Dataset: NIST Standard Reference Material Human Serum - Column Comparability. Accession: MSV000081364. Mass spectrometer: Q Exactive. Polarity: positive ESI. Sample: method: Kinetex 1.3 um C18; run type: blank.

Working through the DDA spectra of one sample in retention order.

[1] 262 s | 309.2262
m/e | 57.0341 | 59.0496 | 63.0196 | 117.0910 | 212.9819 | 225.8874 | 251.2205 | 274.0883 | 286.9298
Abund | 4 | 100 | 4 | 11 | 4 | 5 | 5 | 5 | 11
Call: C15H33O6+; most likely C15H32O6 as [M+H]+. No structure assigned. Likely class: Organooxygen compounds.
Ranked candidates for C15H32O6 [M+H]+: PPG (5), CC(O)COC(C)COC(C)COC(C)COC(C)CO, p=0.28 | CC(O)COCC(C)OC(C)COCC(C)OC(C)CO, p=0.08 | CC(O)COC(C)COCC(C)OCC(C)OCC(C)O, p=0.04 | OCCCOCCCOCCCOCCCOCCCO, p=0.03 | other, p=0.57

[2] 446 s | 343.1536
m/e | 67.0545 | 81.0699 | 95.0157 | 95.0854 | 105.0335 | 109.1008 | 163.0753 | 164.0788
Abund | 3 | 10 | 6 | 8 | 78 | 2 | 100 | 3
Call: Composition C20H23O5+; not identified further. Likely class: Benzene and substituted derivatives.

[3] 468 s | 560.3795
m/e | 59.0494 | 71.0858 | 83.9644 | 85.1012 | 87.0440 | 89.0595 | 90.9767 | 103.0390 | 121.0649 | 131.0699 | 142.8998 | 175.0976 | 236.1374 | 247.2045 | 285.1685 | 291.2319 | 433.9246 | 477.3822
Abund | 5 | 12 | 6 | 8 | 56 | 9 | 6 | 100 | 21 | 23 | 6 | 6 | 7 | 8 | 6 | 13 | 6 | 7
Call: C29H54NO9+; most likely C29H50O9 as [M+NH4]+. No structure assigned. Likely class: Phenol ethers.
Ranked candidates for C29H50O9 [M+NH4]+: CCCCCCCCCc1ccc(OCCOCCOCCOCCOCCOCCOCC(=O)O)cc1, p=0.53 | CCC(C)CCC(CC)c1ccc(OCCOCCOCCOCCOCCOCCOCC(=O)O)cc1, p=0.03 | other, p=0.44
